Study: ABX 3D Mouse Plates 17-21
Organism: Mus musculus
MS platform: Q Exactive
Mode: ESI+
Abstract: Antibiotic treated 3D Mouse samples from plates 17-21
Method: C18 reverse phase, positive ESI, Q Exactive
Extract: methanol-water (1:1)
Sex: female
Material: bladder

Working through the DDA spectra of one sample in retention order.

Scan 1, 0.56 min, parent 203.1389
60.081 10% [C3H10N+], 68.972 4%, 84.081 8% [C5H10N+], 85.028 99% [C4H5O2+], 86.096 19% [C5H12N+], 108.900 4%, 112.112 76% [C7H14N+ (loss of C2H5NO3)], 129.138 100% [C7H17N2+ (loss of C2H2O3)], 132.102 25% [C6H14NO2+ (loss of C3H5NO)], 145.049 18%, 156.974 5%, 185.901 5%, 192.912 5%
Identity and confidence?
The ion is C9H19N2O3+. Class: Carboxylic acids and derivatives.
Structure candidates for C9H18N2O3 [M+H]+, most likely first: Ala-Leu, CC(C)CC(NC(=O)C(C)N)C(=O)O (0.21); Ala-Ile, CCC(C)C(NC(=O)C(C)N)C(=O)O (0.04); not listed (0.75)

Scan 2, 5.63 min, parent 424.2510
95.085 100% [C7H11+], 107.085 5% [C8H11+], 109.101 10% [C8H13+], 122.027 40% [C3H8NO2S+], 123.116 8% [C9H15+], 131.085 5% [C10H11+], 191.106 6% [C12H15O2+], 207.212 9%, 303.231 80% [C20H31O2+], 304.233 6%, 330.753 5%, 360.234 10% [C22H34NOS+ (loss of CH2O2 + H2O)], 424.249 7% [C23H38NO4S+ precursor]
What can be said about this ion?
Ion formula probably C23H38NO4S+.

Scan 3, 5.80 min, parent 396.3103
60.081 14% [C3H10N+], 85.028 100% [C4H5O2+], 396.310 43% [C23H42NO4+ precursor]
Identity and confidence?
The ion is C23H42NO4+. Class: Fatty Acyls.

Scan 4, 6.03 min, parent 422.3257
60.081 18% [C3H10N+], 67.055 21% [C5H7+], 81.070 23% [C6H9+], 85.028 100% [C4H5O2+], 95.085 26% [C7H11+], 109.101 16% [C8H13+], 422.326 59% [C25H44NO4+ precursor]
Annotation?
The ion is C25H44NO4+. Class: Fatty Acyls.

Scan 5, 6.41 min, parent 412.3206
56.896 5%, 58.034 5%, 85.028 11% [C4H5O2+], 115.027 7%, 177.131 6%, 260.003 8%, 368.293 9%, 394.311 100% [C27H40NO+ (loss of H2O)], 412.322 59% [C27H42NO2+ precursor]
Identity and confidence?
The ion is C27H42NO2+.

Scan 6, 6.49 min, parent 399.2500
55.055 43% [C4H7+], 57.070 100% [C4H9+], 59.049 7% [C3H7O+], 83.086 26% [C6H11+], 85.028 11% [C4H5O2+], 98.984 11% [H4O4P+], 101.096 41% [C6H13O+], 199.073 94% [C6H16O5P+], 299.161 31% [C12H28O6P+]
Annotation?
The ion is C18H40O7P+. Class: Organic phosphoric acids and derivatives.

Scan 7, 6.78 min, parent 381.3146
57.070 6% [C4H9+], 69.070 12% [C5H9+], 81.070 10% [C6H9+], 83.086 6% [C6H11+], 95.085 13% [C7H11+], 106.073 5%, 109.101 8% [C8H13+], 115.994 6%, 131.084 8%, 143.085 8% [C11H11+], 157.101 31% [C12H13+], 158.041 6%, 159.116 8% [C12H15+], 171.116 13% [C13H15+], 175.112 23% [C12H15O+], 197.131 6%, 209.132 6% [C16H17+], 251.176 8%, 268.183 10% [C19H24O+•], 269.188 8%, 323.272 13% [C24H35+ (loss of C3H6O)], 348.278 8%, 363.303 14% [C27H39+ (loss of H2O)], 381.314 100% [C27H41O+ precursor]
Annotation?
The ion is C27H41O+. Class: Steroids and steroid derivatives.

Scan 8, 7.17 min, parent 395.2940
57.070 6% [C4H9+], 69.070 9% [C5H9+], 71.086 5% [C5H11+], 95.085 11% [C7H11+], 107.085 5% [C8H11+], 159.081 9% [C11H11O+], 161.096 8% [C11H13O+], 166.948 5%, 173.096 39% [C12H13O+], 175.111 24% [C12H15O+], 187.112 13% [C13H15O+], 199.111 12% [C14H15O+], 225.127 12% [C16H17O+], 239.143 34% [C17H19O+], 265.158 30% [C19H21O+], 351.267 98% [C25H35O+ (loss of C2H4O)], 352.270 10%, 377.282 52% [C27H37O+ (loss of H2O)], 395.294 100% [C27H39O2+ precursor]
What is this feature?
The ion is C27H39O2+.

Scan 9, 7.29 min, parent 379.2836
67.055 10% [C5H7+], 69.070 8% [C5H9+], 79.055 9% [C6H7+], 81.070 34% [C6H9+], 91.054 11% [C7H7+], 93.070 31% [C7H9+], 95.086 34% [C7H11+], 105.070 30% [C8H9+], 107.086 13% [C8H11+], 109.101 10% [C8H13+], 117.070 15% [C9H9+], 119.086 35% [C9H11+], 121.101 26% [C9H13+], 129.055 8%, 131.086 13% [C10H11+], 133.102 41% [C10H13+], 135.117 12% [C10H15+], 137.133 10% [C10H17+], 143.086 13% [C11H11+], 147.117 10% [C11H15+], 157.101 9% [C12H13+], 159.117 9% [C12H15+], 161.133 14% [C12H17+], 171.117 15% [C13H15+], 175.148 14% [C13H19+], 185.133 15% [C14H17+], 189.164 14% [C14H21+], 191.179 8% [C14H23+], 201.164 8% [C15H21+], 203.179 47% [C15H23+], 245.227 24%, 259.242 12% [C19H31+], 269.226 55% [C20H29+], 270.231 10%, 287.236 100% [C20H31O+ (loss of C3H8O3)], 379.288 72% [C23H39O4+ precursor]
Annotation?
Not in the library, but it fragments like MG 18:3 offset by +26.0157 = +C2H2. So [M+H]+ of C23H38O4. The scaffold is a hypothesis.

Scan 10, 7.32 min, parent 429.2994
57.070 9% [C4H9+], 60.081 10%, 69.070 11% [C5H9+], 71.086 9% [C5H11+], 79.054 4% [C6H7+], 81.070 94% [C6H9+], 83.086 9% [C6H11+], 85.028 100% [C4H5O2+], 93.070 11% [C7H9+], 95.085 11% [C7H11+], 105.070 5% [C8H9+], 107.086 5% [C8H11+], 109.101 6% [C8H13+], 119.049 5% [C8H7O+], 121.065 5% [C8H9O+], 161.096 11% [C11H13O+], 163.075 15% [C10H11O2+], 189.090 5% [C12H13O2+], 411.289 11% [C27H39O3+ (loss of H2O)], 429.300 25% [C27H41O4+ precursor]
Identity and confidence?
The ion is C27H41O4+.

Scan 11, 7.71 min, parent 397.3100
57.070 15% [C4H9+], 69.070 9% [C5H9+], 71.086 14% [C5H11+], 81.070 22% [C6H9+], 83.086 9% [C6H11+], 93.070 6% [C7H9+], 95.086 22% [C7H11+], 107.086 9% [C8H11+], 109.102 7% [C8H13+], 119.086 6% [C9H11+], 121.101 7% [C9H13+], 123.117 6% [C9H15+], 131.085 6% [C10H11+], 135.117 7% [C10H15+], 145.101 20% [C11H13+], 149.133 8% [C11H17+], 157.102 5% [C12H13+], 159.117 8% [C12H15+], 161.097 8% [C11H13O+], 163.114 4%, 163.149 5% [C12H19+], 169.102 6% [C13H13+], 173.096 30% [C12H13O+], 175.113 6%, 187.112 8% [C13H15O+], 191.106 59% [C12H15O2+], 199.148 7% [C15H19+], 219.211 8% [C16H27+], 225.127 5% [C16H17O+], 227.144 5% [C16H19O+], 239.181 6%, 279.903 5%, 285.184 7% [C19H25O2+], 351.305 7% [C26H39+ (loss of CH2O2)], 379.300 32% [C27H39O+ (loss of H2O)], 397.310 100% [C27H41O2+ precursor]
What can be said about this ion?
The ion is C27H41O2+. Class: Steroids and steroid derivatives.

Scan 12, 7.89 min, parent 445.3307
57.070 4% [C4H9+], 69.070 7% [C5H9+], 71.086 5% [C5H11+], 83.086 5% [C6H11+], 97.101 14% [C7H13+], 303.231 100% [C20H31O2+], 304.232 6%, 385.310 17% [C26H41O2+ (loss of C2H4O2)]
Which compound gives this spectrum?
Ion formula probably C28H45O4+.

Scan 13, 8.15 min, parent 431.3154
57.070 14% [C4H9+], 69.070 14% [C5H9+], 71.086 5% [C5H11+], 79.054 11% [C6H7+], 81.070 100% [C6H9+], 83.086 12% [C6H11+], 91.054 5% [C7H7+], 93.070 17% [C7H9+], 95.085 49% [C7H11+], 97.101 5% [C7H13+], 105.070 11% [C8H9+], 107.085 13% [C8H11+], 109.101 13% [C8H13+], 119.049 11% [C8H7O+], 119.085 6% [C9H11+], 121.065 16% [C8H9O+], 121.101 5% [C9H13+], 123.117 5% [C9H15+], 131.085 13% [C10H11+], 133.101 6% [C10H13+], 135.117 4% [C10H15+], 145.101 4% [C11H13+], 147.080 5% [C10H11O+], 157.101 5% [C12H13+], 159.117 6% [C12H15+], 173.096 9% [C12H13O+], 201.091 12% [C13H13O2+], 413.304 9% [C27H41O3+ (loss of H2O)], 431.316 10% [C27H43O4+ precursor]
Which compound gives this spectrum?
Ion formula probably C27H43O4+.
